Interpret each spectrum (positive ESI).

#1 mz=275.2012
* 275.2008	100 = C18H27O2+ precursor
* 257.1902	10 = C18H25O+
* 239.1805	6 = C18H23+
* 233.1561	7
* 197.1315	6 = C15H17+
* 187.1109	5 = C13H15O+
* 183.1165	8
* 173.1330	13 = C13H17+
* 167.1059	6 = C10H15O2+
* 163.1128	6
* 161.1309	14
* 159.1177	13 = C12H15+
* 149.0963	7 = C10H13O+
* 147.1155	19
* 147.0808	5 = C10H11O+
* 145.1004	15 = C11H13+
* 143.0842	6
* 137.0600	38 = C8H9O2+
* 135.1165	7 = C10H15+
* 133.1015	19 = C10H13+
* 131.0855	17 = C10H11+
* 129.0699	6 = C10H9+
* 121.1010	7 = C9H13+
* 120.0862	5
* 119.0851	21 = C9H11+
* 117.0698	16 = C9H9+
* 107.0853	10 = C8H11+
* 105.0700	26 = C8H9+
Best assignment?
The ion is C18H27O2+. Estimated probability 1.00. Observed at 4.3 min.

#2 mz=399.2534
* 399.2516	46 = C25H35O4+ precursor
* 382.2441	16
* 381.2432	39 = C25H33O3+
* 230.1249	11
* 229.1224	46 = C15H17O2+
* 211.1122	13 = C15H15O+
* 201.1274	28 = C14H17O+
* 196.0883	12 = C14H12O+•
* 186.1038	12 = C13H14O+•
* 183.1159	7 = C14H15+
* 179.1061	11 = C11H15O2+
* 173.1303	7
* 173.0956	23 = C12H13O+
* 172.0879	13 = C12H12O+•
* 168.0939	7
* 159.0809	26 = C11H11O+
* 147.0797	15 = C10H11O+
* 146.0724	8
* 145.1006	15 = C11H13+
* 143.0849	12 = C11H11+
* 135.0788	7
* 133.1011	8 = C10H13+
* 131.0845	10 = C10H11+
* 119.0858	19 = C9H11+
* 110.1048	7
* 109.1010	100 = C8H13+
* 107.0508	6
* 105.0697	10 = C8H9+
Annotation?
The ion is C25H35O4+. Likely class: Prenol lipids. Estimated probability 0.99. Observed at 4.3 min.

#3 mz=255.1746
* 255.1737	74 = C18H23O+ precursor
* 239.1793	15
* 237.1629	11 = C18H21+
* 222.1385	18
* 213.1629	32 = C16H21+
* 212.1524	14
* 211.1496	25
* 198.1404	11 = C15H18+•
* 197.1328	100 = C15H17+
* 196.1224	12
* 184.1149	8
* 183.1163	9 = C14H15+
* 182.1068	21
* 181.0987	8
* 171.1141	18
* 169.1021	20 = C13H13+
* 167.0846	17 = C13H11+
* 157.1012	10 = C12H13+
* 156.0923	8
* 155.0850	15 = C12H11+
* 145.0979	10
* 143.0860	19 = C11H11+
* 141.0691	11 = C11H9+
* 135.0811	10 = C9H11O+
* 133.1018	9 = C10H13+
* 119.0854	9 = C9H11+
* 107.0833	7
* 105.0706	8 = C8H9+
Which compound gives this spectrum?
The ion is C18H23O+. Estimated probability 0.99. Observed at 4.3 min.

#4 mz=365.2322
* 365.2320	3 = C21H33O5+ precursor
* 348.2245	11
* 347.2224	100 = C21H31O4+
* 333.2058	6 = C20H29O4+
* 316.1989	6
* 315.1953	35 = C20H27O3+
* 283.1681	3
* 279.1601	3
* 255.1756	6 = C18H23O+
* 235.1333	3
* 227.1797	3
* 223.1326	3
* 221.1164	4
* 193.1216	6 = C12H17O2+
* 169.0841	3
* 168.0780	4
* 161.1320	6 = C12H17+
* 161.0954	5 = C11H13O+
* 155.0690	5
* 153.0548	4 = C8H9O3+
* 147.1162	15 = C11H15+
* 145.1011	5 = C11H13+
* 139.0751	4 = C8H11O2+
* 133.1014	6 = C10H13+
* 125.0951	3
* 119.0851	5 = C9H11+
* 107.0843	3
* 105.0695	6 = C8H9+
Identity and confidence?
C21H33O5+; most likely C21H32O5 as [M+H]+. No structure assigned. Estimated probability 0.85. Observed at 3.3 min.

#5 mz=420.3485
* 420.3489	100 = C26H46NO3+ precursor
* 403.3422	9
* 402.3369	24 = C26H44NO2+
* 385.3293	6
* 384.3268	20 = C26H42NO+
* 366.3165	5 = C26H40N+
* 360.2892	4 = C23H38NO2+
* 345.1413	8
* 294.2421	14 = C18H32NO2+
* 285.1377	4
* 277.2360	6
* 276.2336	17 = C18H30NO+
* 271.1229	3
* 267.1242	3
* 253.1107	3
* 222.1850	3 = C14H24NO+
* 194.1889	4 = C13H24N+
* 183.1577	2
* 182.1541	28 = C11H20NO+
* 166.1587	3 = C11H20N+
* 164.1426	5 = C11H18N+
* 151.1353	3
* 150.1285	3 = C10H16N+
* 147.1168	3 = C11H15+
* 133.1042	2
* 124.1125	9 = C8H14N+
* 119.0850	3 = C9H11+
* 105.0699	5 = C8H9+
Annotation?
C26H46NO3+; most likely C26H45NO3 as [M+H]+. No structure assigned. Estimated probability 0.80. Observed at 4.1 min.

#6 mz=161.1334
* 161.1327	100 = C12H17+ precursor
* 159.1168	3
* 146.1076	3
* 145.0986	2
* 134.1056	3
* 133.1013	32 = C10H13+
* 132.0905	3
* 131.0858	8 = C10H11+
* 129.0691	3
* 120.0891	5
* 119.0857	45 = C9H11+
* 118.0753	2
* 117.0702	10 = C9H9+
* 116.0596	2
* 115.0547	7
* 107.0851	1
* 106.0735	3
* 105.0695	28 = C8H9+
* 104.0627	3
* 103.0534	6 = C8H7+
* 95.0859	1
* 93.0680	2
* 91.0543	8 = C7H7+
Which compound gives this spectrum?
The ion is C12H17+. Estimated probability 1.00. Observed at 3.8 min.
Structure candidates for C12H18O [M+H-H2O]+, most likely first: 1-ethenyl-2-methyl-5-prop-1-en-2-ylcyclohex-2-en-1-ol, C=CC1(O)CC(C(=C)C)CC=C1C (6%) | CC1(C)C2CC=C(C3(O)CC3)C1C2 (6%) | 3-(6,6-dimethyl-2-bicyclo[3.1.1]hept-2-enyl)prop-2-en-1-ol, CC1(C)C2CC=C(C=CCO)C1C2 (4%) | 4,7-dimethyl-2,3,4,4a,5,6-hexahydronaphthalen-2-ol, CC1=CC2=CC(O)CC(C)C2CC1 (3%) | none of these (81%)

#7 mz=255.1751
* 255.1747	100 = C18H23O+ precursor
* 213.1636	29 = C16H21+
* 213.1293	18
* 212.1573	16 = C16H20+•
* 211.1455	28
* 197.1319	65 = C15H17+
* 195.1161	21 = C15H15+
* 185.1327	18 = C14H17+
* 182.1088	41 = C14H14+•
* 181.0999	21 = C14H13+
* 180.0907	16
* 179.0842	17
* 171.1171	22 = C13H15+
* 169.1017	32 = C13H13+
* 167.0840	19
* 165.0692	16
* 157.1014	35 = C12H13+
* 156.0927	23 = C12H12+•
* 155.0847	20 = C12H11+
* 142.0777	23 = C11H10+•
* 141.0687	34 = C11H9+
* 135.0800	17 = C9H11O+
* 133.1024	17
* 131.0864	16 = C10H11+
* 129.0679	22
* 128.0625	20 = C10H8+•
* 119.0861	21 = C9H11+
* 105.0695	29 = C8H9+
Best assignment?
The ion is C18H23O+. Estimated probability 0.99. Observed at 3.7 min.

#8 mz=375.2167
* 375.2169	50 = C22H31O5+ precursor
* 373.2013	5
* 357.2064	12 = C22H29O4+
* 206.0887	5
* 205.0860	56 = C12H13O3+
* 203.1054	14 = C13H15O2+
* 197.1180	3
* 187.0742	9 = C12H11O2+
* 179.1068	5 = C11H15O2+
* 178.0925	4
* 177.0911	18 = C11H13O2+
* 161.0954	12 = C11H13O+
* 160.0842	4
* 159.0810	39 = C11H11O+
* 149.0975	6
* 137.0962	7 = C9H13O+
* 135.0798	7 = C9H11O+
* 133.0997	6
* 132.0887	6
* 131.0856	22 = C10H11+
* 129.0683	4
* 127.1115	7 = C8H15O+
* 119.0863	4 = C9H11+
* 110.1025	9
* 109.1014	100 = C8H13+
* 109.0635	10
* 107.0857	5 = C8H11+
* 105.0699	6 = C8H9+
What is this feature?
The ion is C22H31O5+. Estimated probability 0.93. Observed at 3.1 min.

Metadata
Species: Cyanobacteria
MS platform: maXis
Project: Cyanobacteria Plate 32 33 34
